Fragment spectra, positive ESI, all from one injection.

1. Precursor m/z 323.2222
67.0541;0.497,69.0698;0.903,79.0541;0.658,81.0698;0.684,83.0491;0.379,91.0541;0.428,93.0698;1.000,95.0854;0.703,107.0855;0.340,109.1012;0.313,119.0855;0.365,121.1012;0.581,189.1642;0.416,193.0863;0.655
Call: Level 4: C19H31O4+. tR 374 s.
Annotated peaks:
- 67.0541 C5H7+
- 69.0698 C5H9+
- 79.0541 C6H7+
- 81.0698 C6H9+
- 83.0491 C5H7O+
- 91.0541 C7H7+
- 93.0698 C7H9+
- 95.0854 C7H11+
- 107.0855 C8H11+
- 109.1012 C8H13+
- 119.0855 C9H11+
- 121.1012 C9H13+
- 189.1642 C14H21+
- 193.0863 C11H13O3+

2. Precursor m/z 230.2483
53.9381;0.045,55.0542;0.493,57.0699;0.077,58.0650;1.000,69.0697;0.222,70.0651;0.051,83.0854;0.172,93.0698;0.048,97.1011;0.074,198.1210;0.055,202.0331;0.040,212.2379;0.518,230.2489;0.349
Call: Ion C14H32NO+, likely [M+H]+ of C14H31NO; structure open. Confidence 0.95. tR 359 s.
Candidates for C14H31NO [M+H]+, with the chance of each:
- 1-(dimethylamino)dodecan-2-ol, CCCCCCCCCCC(O)CN(C)C (10%)
- 12-(dimethylamino)dodecan-2-ol, CC(O)CCCCCCCCCCN(C)C (4%)
- not listed (86%)
Annotated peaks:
- 55.0542 C4H7+
- 57.0699 C4H9+
- 58.0650 C3H8N+
- 69.0697 C5H9+
- 70.0651 C4H8N+
- 83.0854 C6H11+
- 97.1011 C7H13+
- 212.2379 C14H30N+ (H2O lost)
- 230.2489 C14H32NO+ precursor

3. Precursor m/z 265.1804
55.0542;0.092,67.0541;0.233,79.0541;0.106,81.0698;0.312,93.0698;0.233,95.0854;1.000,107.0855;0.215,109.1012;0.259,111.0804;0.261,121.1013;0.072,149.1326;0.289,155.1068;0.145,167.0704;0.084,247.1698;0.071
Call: Composition C16H25O3+; not identified further. Confidence 0.99. tR 378 s.
Annotated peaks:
- 55.0542 C4H7+
- 67.0541 C5H7+
- 79.0541 C6H7+
- 81.0698 C6H9+
- 93.0698 C7H9+
- 95.0854 C7H11+
- 107.0855 C8H11+
- 109.1012 C8H13+
- 111.0804 C7H11O+
- 121.1013 C9H13+
- 149.1326 C11H17+
- 155.1068 C9H15O2+
- 167.0704 C9H11O3+ (C7H14 lost)
- 247.1698 C16H23O2+ (H2O lost)

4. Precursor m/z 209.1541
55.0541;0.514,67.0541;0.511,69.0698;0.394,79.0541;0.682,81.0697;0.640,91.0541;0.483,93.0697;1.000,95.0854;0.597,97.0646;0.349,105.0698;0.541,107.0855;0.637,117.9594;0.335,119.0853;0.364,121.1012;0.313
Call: The ion is best explained as C13H21O2+. tR 379 s.
Annotated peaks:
- 55.0541 C4H7+
- 67.0541 C5H7+
- 69.0698 C5H9+
- 79.0541 C6H7+
- 81.0697 C6H9+
- 91.0541 C7H7+
- 93.0697 C7H9+
- 95.0854 C7H11+
- 97.0646 C6H9O+
- 105.0698 C8H9+
- 107.0855 C8H11+
- 119.0853 C9H11+ (C4H10O2 lost)
- 121.1012 C9H13+ (C4H8O2 lost)

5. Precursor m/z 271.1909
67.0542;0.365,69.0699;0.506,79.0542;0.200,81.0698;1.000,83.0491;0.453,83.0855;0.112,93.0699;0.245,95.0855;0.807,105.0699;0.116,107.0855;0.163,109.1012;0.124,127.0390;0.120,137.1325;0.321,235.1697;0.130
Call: Ion C15H27O4+, likely [M+H]+ of C15H26O4; structure open. Confidence 0.97. tR 342 s.
Annotated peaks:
- 67.0542 C5H7+
- 69.0699 C5H9+
- 79.0542 C6H7+
- 81.0698 C6H9+
- 83.0491 C5H7O+
- 83.0855 C6H11+
- 93.0699 C7H9+
- 95.0855 C7H11+
- 105.0699 C8H9+
- 107.0855 C8H11+
- 109.1012 C8H13+
- 127.0390 C6H7O3+
- 137.1325 C10H17+
- 235.1697 C15H23O2+ (2 H2O lost)

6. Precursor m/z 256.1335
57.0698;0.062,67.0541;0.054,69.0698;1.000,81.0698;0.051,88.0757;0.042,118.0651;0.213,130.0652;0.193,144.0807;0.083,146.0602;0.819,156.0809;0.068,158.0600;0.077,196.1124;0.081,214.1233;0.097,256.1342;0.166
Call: Ion C16H18NO2+, likely [M+H]+ of C16H17NO2; structure open. Class: Indoles and derivatives. Confidence 0.83. tR 355 s.
Candidates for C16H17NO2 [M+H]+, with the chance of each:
- 3-acetonylidene-7-prenylindolin-2-one, CC(=O)C=C1C(=O)Nc2c(CC=C(C)C)cccc21 (8%)
- 3-[1-(3-methylbut-2-enyl)indol-3-yl]prop-2-enoic acid, CC(C)=CCn1cc(C=CC(=O)O)c2ccccc21 (7%)
- not listed (85%)
Annotated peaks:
- 57.0698 C4H9+
- 67.0541 C5H7+
- 69.0698 C5H9+
- 81.0698 C6H9+
- 88.0757 C4H10NO+
- 118.0651 C8H8N+
- 130.0652 C9H8N+
- 144.0807 C10H10N+
- 146.0602 C9H8NO+
- 156.0809 C11H10N+
- 158.0600 C10H8NO+ (C6H10O lost)
- 196.1124 C14H14N+ (C2H4O2 lost)
- 214.1233 C14H16NO+ (C2H2O lost)
- 256.1342 C16H18NO2+ precursor

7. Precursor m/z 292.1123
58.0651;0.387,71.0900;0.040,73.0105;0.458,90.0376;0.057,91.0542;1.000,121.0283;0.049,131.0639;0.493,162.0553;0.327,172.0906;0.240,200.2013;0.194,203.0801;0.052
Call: Formula only (level 4): C14H17N3O2S, [M+H]+. tR 353 s.
Annotated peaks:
- 58.0651 C3H8N+
- 73.0105 C3H5S+
- 90.0376 C3H8NS+
- 91.0542 C7H7+
- 121.0283 C7H5O2+
- 131.0639 C5H11N2S+
- 162.0553 C9H8NO2+
- 172.0906 C7H14N3S+

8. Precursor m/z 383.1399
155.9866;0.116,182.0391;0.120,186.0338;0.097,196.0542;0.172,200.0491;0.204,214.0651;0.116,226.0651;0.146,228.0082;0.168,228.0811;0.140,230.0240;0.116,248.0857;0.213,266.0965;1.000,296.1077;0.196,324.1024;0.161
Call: No annotation. tR 343 s.

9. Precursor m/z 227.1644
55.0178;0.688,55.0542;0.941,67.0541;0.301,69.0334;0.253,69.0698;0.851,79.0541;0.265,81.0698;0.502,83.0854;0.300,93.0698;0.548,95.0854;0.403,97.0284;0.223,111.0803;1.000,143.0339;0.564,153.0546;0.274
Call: Formula only (level 4): ion C13H23O3+; adduct uncertain. tR 370 s.
Annotated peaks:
- 55.0178 C3H3O+
- 55.0542 C4H7+
- 67.0541 C5H7+
- 69.0334 C4H5O+
- 69.0698 C5H9+
- 79.0541 C6H7+
- 81.0698 C6H9+
- 83.0854 C6H11+
- 93.0698 C7H9+
- 95.0854 C7H11+
- 97.0284 C5H5O2+
- 111.0803 C7H11O+

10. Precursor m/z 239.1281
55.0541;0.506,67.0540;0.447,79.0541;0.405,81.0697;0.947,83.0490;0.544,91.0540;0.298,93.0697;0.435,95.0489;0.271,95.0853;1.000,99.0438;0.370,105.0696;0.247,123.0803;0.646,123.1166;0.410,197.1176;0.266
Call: Ion C13H19O4+, likely [M+H]+ of C13H18O4; structure open. Confidence 0.94. tR 373 s.
Annotated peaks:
- 55.0541 C4H7+
- 67.0540 C5H7+
- 79.0541 C6H7+
- 81.0697 C6H9+
- 83.0490 C5H7O+
- 91.0540 C7H7+
- 93.0697 C7H9+
- 95.0489 C6H7O+
- 95.0853 C7H11+
- 99.0438 C5H7O2+
- 105.0696 C8H9+
- 123.0803 C8H11O+
- 123.1166 C9H15+
- 197.1176 C11H17O3+ (C2H2O lost)

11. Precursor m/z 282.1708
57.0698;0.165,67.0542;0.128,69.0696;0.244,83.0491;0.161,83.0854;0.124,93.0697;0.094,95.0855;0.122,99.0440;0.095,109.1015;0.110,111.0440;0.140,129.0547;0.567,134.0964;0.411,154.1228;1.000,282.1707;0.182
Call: Composition C15H24NO4+; not identified further. Confidence 0.99. tR 355 s.
Annotated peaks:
- 57.0698 C4H9+
- 67.0542 C5H7+
- 69.0696 C5H9+
- 83.0491 C5H7O+
- 83.0854 C6H11+
- 93.0697 C7H9+
- 95.0855 C7H11+
- 99.0440 C5H7O2+
- 109.1015 C8H13+
- 111.0440 C6H7O2+
- 129.0547 C6H9O3+
- 154.1228 C9H16NO+
- 282.1707 C15H24NO4+ precursor

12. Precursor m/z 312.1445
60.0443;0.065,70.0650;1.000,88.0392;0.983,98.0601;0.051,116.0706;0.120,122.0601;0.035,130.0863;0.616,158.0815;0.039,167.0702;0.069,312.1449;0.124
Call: Composition C15H22NO6+; not identified further. Class: Carboxylic acids and derivatives. Confidence 0.99. tR 365 s.
Annotated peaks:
- 60.0443 C2H6NO+
- 70.0650 C4H8N+
- 88.0392 C3H6NO2+
- 98.0601 C5H8NO+
- 116.0706 C5H10NO2+
- 130.0863 C6H12NO2+
- 167.0702 C9H11O3+
- 312.1449 C15H22NO6+ precursor

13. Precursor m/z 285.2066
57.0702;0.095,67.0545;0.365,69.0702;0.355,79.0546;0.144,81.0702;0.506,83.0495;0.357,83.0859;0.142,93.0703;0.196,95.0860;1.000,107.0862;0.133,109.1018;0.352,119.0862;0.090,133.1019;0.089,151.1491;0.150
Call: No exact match. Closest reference: FA 20:3;O2 ([M+H]+ 339.2530), shifted by -54.0470 (-C4H6). (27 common, 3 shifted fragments) That gives C16H28O4 ([M+H]+). Treat the relationship as a lead only. tR 368 s.
Annotated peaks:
- 57.0702 C4H9+
- 67.0545 C5H7+
- 69.0702 C5H9+
- 79.0546 C6H7+
- 81.0702 C6H9+
- 83.0859 C6H11+
- 93.0703 C7H9+
- 95.0860 C7H11+
- 107.0862 C8H11+
- 109.1018 C8H13+
- 119.0862 C9H11+
- 133.1019 C10H13+

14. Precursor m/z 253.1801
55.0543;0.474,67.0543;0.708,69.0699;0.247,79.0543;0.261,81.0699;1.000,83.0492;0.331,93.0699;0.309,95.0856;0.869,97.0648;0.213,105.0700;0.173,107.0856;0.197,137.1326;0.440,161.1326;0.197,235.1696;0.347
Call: Composition C15H25O3+; not identified further. Confidence 1.00. tR 333 s.
Annotated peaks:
- 55.0543 C4H7+
- 67.0543 C5H7+
- 69.0699 C5H9+
- 79.0543 C6H7+
- 81.0699 C6H9+
- 83.0492 C5H7O+
- 93.0699 C7H9+
- 95.0856 C7H11+
- 97.0648 C6H9O+
- 105.0700 C8H9+
- 107.0856 C8H11+
- 137.1326 C10H17+
- 161.1326 C12H17+ (C3H8O3 lost)
- 235.1696 C15H23O2+ (H2O lost)

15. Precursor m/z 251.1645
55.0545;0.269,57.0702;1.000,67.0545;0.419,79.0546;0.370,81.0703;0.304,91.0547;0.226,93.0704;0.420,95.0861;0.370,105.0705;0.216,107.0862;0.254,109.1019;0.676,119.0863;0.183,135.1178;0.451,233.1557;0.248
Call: Composition C15H23O3+; not identified further. Confidence 0.99. tR 365 s.
Annotated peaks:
- 55.0545 C4H7+
- 57.0702 C4H9+
- 67.0545 C5H7+
- 79.0546 C6H7+
- 81.0703 C6H9+
- 91.0547 C7H7+
- 93.0704 C7H9+
- 95.0861 C7H11+
- 105.0705 C8H9+
- 107.0862 C8H11+
- 109.1019 C8H13+
- 119.0863 C9H11+

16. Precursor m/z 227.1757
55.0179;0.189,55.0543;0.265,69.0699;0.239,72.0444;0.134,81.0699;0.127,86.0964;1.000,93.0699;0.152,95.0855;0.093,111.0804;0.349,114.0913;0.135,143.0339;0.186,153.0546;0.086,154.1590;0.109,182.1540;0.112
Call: Ion C12H23N2O2+, likely [M+H]+ of C12H22N2O2; structure open. Class: Carboxylic acids and derivatives. Confidence 0.95. tR 339 s.
Candidates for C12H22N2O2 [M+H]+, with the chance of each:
- Cyclo(L-leucyl-leucyl), CC(C)CC1NC(=O)C(CC(C)C)NC1=O (10%)
- Cyclo-(Leu-Ile), CCC(C)C1N=C(O)C(CC(C)C)N=C1O (7%)
- cyclo(L-isoleucyl-isoleucyl), CCC(C)C1NC(=O)C(C(C)CC)NC1=O (3%)
- not listed (80%)
Annotated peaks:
- 55.0179 C3H3O+
- 55.0543 C4H7+
- 69.0699 C5H9+
- 72.0444 C3H6NO+
- 81.0699 C6H9+
- 86.0964 C5H12N+
- 93.0699 C7H9+
- 95.0855 C7H11+
- 111.0804 C7H11O+
- 114.0913 C6H12NO+
- 154.1590 C10H20N+ (C2H3NO2 lost)
- 182.1540 C11H20NO+ (CH3NO lost)

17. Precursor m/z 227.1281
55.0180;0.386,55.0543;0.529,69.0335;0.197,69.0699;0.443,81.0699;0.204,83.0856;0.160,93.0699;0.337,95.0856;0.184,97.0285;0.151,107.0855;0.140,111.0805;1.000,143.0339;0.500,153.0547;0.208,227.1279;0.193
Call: Composition C12H19O4+; not identified further. Confidence 1.00. tR 351 s.
Annotated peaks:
- 55.0180 C3H3O+
- 55.0543 C4H7+
- 69.0335 C4H5O+
- 69.0699 C5H9+
- 81.0699 C6H9+
- 83.0856 C6H11+
- 93.0699 C7H9+
- 95.0856 C7H11+
- 97.0285 C5H5O2+
- 107.0855 C8H11+
- 111.0805 C7H11O+
- 143.0339 C6H7O4+ (C6H12 lost)
- 153.0547 C8H9O3+ (C4H10O lost)
- 227.1279 C12H19O4+ precursor

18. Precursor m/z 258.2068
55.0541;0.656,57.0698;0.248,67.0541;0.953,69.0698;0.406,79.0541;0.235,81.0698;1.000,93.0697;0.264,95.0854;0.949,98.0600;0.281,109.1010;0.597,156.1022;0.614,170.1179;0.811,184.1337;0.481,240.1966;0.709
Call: Ion C14H28NO3+, likely [M+H]+ of C14H27NO3; structure open. Confidence 0.84. tR 380 s.
Annotated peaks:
- 55.0541 C4H7+
- 57.0698 C4H9+
- 67.0541 C5H7+
- 69.0698 C5H9+
- 79.0541 C6H7+
- 81.0698 C6H9+
- 93.0697 C7H9+
- 95.0854 C7H11+
- 98.0600 C5H8NO+
- 109.1010 C8H13+
- 156.1022 C8H14NO2+
- 170.1179 C9H16NO2+ (C5H12O lost)
- 184.1337 C10H18NO2+ (C4H10O lost)
- 240.1966 C14H26NO2+ (H2O lost)

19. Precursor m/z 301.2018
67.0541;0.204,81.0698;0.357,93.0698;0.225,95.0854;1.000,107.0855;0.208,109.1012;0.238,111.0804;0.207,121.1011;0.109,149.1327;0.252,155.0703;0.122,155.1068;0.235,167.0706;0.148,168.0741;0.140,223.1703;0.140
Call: Composition C16H29O5+; not identified further. Confidence 0.99. tR 378 s.
Annotated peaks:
- 67.0541 C5H7+
- 81.0698 C6H9+
- 93.0698 C7H9+
- 95.0854 C7H11+
- 107.0855 C8H11+
- 109.1012 C8H13+
- 111.0804 C7H11O+
- 121.1011 C9H13+
- 149.1327 C11H17+
- 155.0703 C8H11O3+
- 155.1068 C9H15O2+

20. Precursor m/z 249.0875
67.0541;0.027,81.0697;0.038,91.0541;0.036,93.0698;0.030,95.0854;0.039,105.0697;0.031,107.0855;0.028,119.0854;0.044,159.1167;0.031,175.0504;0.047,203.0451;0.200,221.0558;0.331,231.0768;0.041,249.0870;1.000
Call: Ion C12H13N2O4+, likely [M+H]+ of C12H12N2O4; structure open. Confidence 0.99. tR 357 s.
Candidates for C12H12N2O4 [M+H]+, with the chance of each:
- CCn1cc(C(=O)O)c(=O)c2cc(O)c(C)nc21 (15%)
- Hydroxynalidixic acid, CCn1cc(C(=O)O)c(=O)c2ccc(CO)nc21 (9%)
- not listed (76%)
Annotated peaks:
- 67.0541 C5H7+
- 81.0697 C6H9+
- 91.0541 C7H7+
- 93.0698 C7H9+
- 105.0697 C8H9+
- 107.0855 C8H11+
- 119.0854 C9H11+
- 175.0504 C9H7N2O2+ (C3H6O2 lost)
- 203.0451 C10H7N2O3+ (C2H6O lost)
- 221.0558 C10H9N2O4+ (C2H4 lost)
- 231.0768 C12H11N2O3+ (H2O lost)
- 249.0870 C12H13N2O4+ precursor

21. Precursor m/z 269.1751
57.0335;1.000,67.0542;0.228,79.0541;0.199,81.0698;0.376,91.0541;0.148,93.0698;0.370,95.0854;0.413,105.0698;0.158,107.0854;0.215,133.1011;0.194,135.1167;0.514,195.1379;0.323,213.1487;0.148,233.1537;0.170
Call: Composition C15H25O4+; not identified further. Confidence 1.00. tR 346 s.
Annotated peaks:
- 57.0335 C3H5O+
- 67.0542 C5H7+
- 79.0541 C6H7+
- 81.0698 C6H9+
- 91.0541 C7H7+
- 93.0698 C7H9+
- 95.0854 C7H11+
- 105.0698 C8H9+
- 107.0854 C8H11+
- 133.1011 C10H13+
- 135.1167 C10H15+
- 195.1379 C12H19O2+ (C3H6O2 lost)
- 213.1487 C12H21O3+ (C3H4O lost)
- 233.1537 C15H21O2+ (2 H2O lost)

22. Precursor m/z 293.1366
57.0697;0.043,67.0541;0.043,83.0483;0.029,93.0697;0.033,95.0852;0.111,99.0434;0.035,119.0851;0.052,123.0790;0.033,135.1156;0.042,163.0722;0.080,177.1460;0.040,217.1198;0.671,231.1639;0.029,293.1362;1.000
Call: Ion C14H22NaO5+, likely [M+Na]+ of C14H22O5; structure open. Confidence 0.97. tR 373 s.
Annotated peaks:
- 57.0697 C4H9+
- 67.0541 C5H7+
- 83.0483 C5H7O+
- 93.0697 C7H9+
- 95.0852 C7H11+
- 99.0434 C5H7O2+
- 119.0851 C9H11+
- 163.0722 C8H12NaO2+
- 217.1198 C12H18NaO2+ (C2H4O3 lost)
- 293.1362 C14H22NaO5+ precursor

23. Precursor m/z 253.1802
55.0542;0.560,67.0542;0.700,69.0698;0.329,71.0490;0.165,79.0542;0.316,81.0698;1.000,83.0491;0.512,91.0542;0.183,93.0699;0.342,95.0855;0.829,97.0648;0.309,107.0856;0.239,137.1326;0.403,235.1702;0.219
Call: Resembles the [M+H]+ spectrum of b-Caryophyllene oxide (C=C1CCC2OC2(C)CCC2C1CC2(C)C, m/z 221.1900); the precursor differs by +O2. 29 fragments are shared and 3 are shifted. Formula C15H24O3, [M+H]+. Suggests two more oxygens. The scaffold is a hypothesis. tR 380 s.
Annotated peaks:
- 55.0542 C4H7+
- 67.0542 C5H7+
- 69.0698 C5H9+
- 71.0490 C4H7O+
- 79.0542 C6H7+
- 81.0698 C6H9+
- 83.0491 C5H7O+
- 91.0542 C7H7+
- 93.0699 C7H9+
- 95.0855 C7H11+
- 97.0648 C6H9O+
- 107.0856 C8H11+
- 137.1326 C10H17+

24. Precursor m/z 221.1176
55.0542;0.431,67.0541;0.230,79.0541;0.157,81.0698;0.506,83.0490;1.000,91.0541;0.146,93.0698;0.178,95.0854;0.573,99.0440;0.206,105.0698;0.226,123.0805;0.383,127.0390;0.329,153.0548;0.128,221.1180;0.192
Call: Composition C13H17O3+; not identified further. Confidence 1.00. tR 373 s.
Annotated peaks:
- 55.0542 C4H7+
- 67.0541 C5H7+
- 79.0541 C6H7+
- 81.0698 C6H9+
- 83.0490 C5H7O+
- 91.0541 C7H7+
- 93.0698 C7H9+
- 95.0854 C7H11+
- 99.0440 C5H7O2+
- 105.0698 C8H9+
- 123.0805 C8H11O+ (C5H6O2 lost)
- 127.0390 C6H7O3+ (C7H10 lost)
- 153.0548 C8H9O3+ (C5H8 lost)
- 221.1180 C13H17O3+ precursor

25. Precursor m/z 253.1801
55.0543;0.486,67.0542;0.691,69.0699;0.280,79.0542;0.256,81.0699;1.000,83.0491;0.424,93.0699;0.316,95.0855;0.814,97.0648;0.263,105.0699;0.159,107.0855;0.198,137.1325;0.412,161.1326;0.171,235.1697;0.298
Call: Composition C15H25O3+; not identified further. Confidence 1.00. tR 355 s.
Annotated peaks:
- 55.0543 C4H7+
- 67.0542 C5H7+
- 69.0699 C5H9+
- 79.0542 C6H7+
- 81.0699 C6H9+
- 83.0491 C5H7O+
- 93.0699 C7H9+
- 95.0855 C7H11+
- 97.0648 C6H9O+
- 105.0699 C8H9+
- 107.0855 C8H11+
- 137.1325 C10H17+
- 161.1326 C12H17+ (C3H8O3 lost)
- 235.1697 C15H23O2+ (H2O lost)

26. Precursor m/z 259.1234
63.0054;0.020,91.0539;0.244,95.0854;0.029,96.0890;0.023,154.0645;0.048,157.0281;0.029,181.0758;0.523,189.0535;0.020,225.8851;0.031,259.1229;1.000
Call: Ion C18H15N2+, likely [M+H]+ of C18H14N2; structure open. Confidence 0.97. tR 340 s.
Candidates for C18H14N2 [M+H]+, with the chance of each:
- 1-benzyl-9H-pyrido[3,4-b]indole, c1ccc(Cc2nccc3c2[nH]c2ccccc23)cc1 (16%)
- Marinoquinoline C, c1ccc(Cc2nc3ccccc3c3cc[nH]c23)cc1 (7%)
- not listed (77%)
Annotated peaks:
- 91.0539 C7H7+
- 154.0645 C11H8N+
- 181.0758 C12H9N2+ (C6H6 lost)
- 259.1229 C18H15N2+ precursor

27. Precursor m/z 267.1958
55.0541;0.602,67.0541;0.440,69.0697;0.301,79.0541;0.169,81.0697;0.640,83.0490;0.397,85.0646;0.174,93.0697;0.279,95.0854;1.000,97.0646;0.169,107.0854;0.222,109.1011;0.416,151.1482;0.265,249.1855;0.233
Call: Composition C16H27O3+; not identified further. Confidence 0.99. tR 368 s.
Annotated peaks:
- 55.0541 C4H7+
- 67.0541 C5H7+
- 69.0697 C5H9+
- 79.0541 C6H7+
- 81.0697 C6H9+
- 83.0490 C5H7O+
- 85.0646 C5H9O+
- 93.0697 C7H9+
- 95.0854 C7H11+
- 97.0646 C6H9O+
- 107.0854 C8H11+
- 109.1011 C8H13+
- 151.1482 C11H19+
- 249.1855 C16H25O2+ (H2O lost)

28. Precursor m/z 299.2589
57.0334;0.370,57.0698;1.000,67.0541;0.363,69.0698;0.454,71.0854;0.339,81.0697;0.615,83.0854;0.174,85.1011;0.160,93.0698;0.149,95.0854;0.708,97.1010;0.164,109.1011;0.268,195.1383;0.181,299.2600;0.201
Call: Composition C18H35O3+; not identified further. Class: Glycerolipids. Confidence 1.00. tR 389 s.
Annotated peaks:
- 57.0334 C3H5O+
- 57.0698 C4H9+
- 67.0541 C5H7+
- 69.0698 C5H9+
- 71.0854 C5H11+
- 81.0697 C6H9+
- 83.0854 C6H11+
- 85.1011 C6H13+
- 93.0698 C7H9+
- 95.0854 C7H11+
- 97.1010 C7H13+
- 109.1011 C8H13+
- 299.2600 C18H35O3+ precursor

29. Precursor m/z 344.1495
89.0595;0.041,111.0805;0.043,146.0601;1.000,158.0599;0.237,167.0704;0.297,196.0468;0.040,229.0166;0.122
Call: Ion formula probably C19H22NO5+. Confidence 0.65. tR 370 s.
Annotated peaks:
- 111.0805 C7H11O+
- 146.0601 C9H8NO+
- 158.0599 C10H8NO+
- 167.0704 C9H11O3+

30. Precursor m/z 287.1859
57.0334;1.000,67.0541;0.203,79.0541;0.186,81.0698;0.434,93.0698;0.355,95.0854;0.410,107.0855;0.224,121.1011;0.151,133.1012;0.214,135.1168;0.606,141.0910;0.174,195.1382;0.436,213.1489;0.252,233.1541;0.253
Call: Composition C15H27O5+; not identified further. Confidence 0.97. tR 346 s.
Annotated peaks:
- 57.0334 C3H5O+
- 67.0541 C5H7+
- 79.0541 C6H7+
- 81.0698 C6H9+
- 93.0698 C7H9+
- 95.0854 C7H11+
- 107.0855 C8H11+
- 121.1011 C9H13+
- 133.1012 C10H13+
- 135.1168 C10H15+
- 141.0910 C8H13O2+
- 195.1382 C12H19O2+ (C3H8O3 lost)
- 213.1489 C12H21O3+ (C3H6O2 lost)
- 233.1541 C15H21O2+ (3 H2O lost)

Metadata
Organism or sample type: Streptomyces coelicolor
MS platform: Orbitrap ID-X
Study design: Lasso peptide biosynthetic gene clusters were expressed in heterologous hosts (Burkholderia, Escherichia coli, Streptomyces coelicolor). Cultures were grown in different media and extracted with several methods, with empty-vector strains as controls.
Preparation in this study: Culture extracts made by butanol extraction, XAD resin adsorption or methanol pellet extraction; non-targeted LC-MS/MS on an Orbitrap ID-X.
Method: Orbitrap ID-X LC-MS/MS
Extract: ethyl acetate
Title: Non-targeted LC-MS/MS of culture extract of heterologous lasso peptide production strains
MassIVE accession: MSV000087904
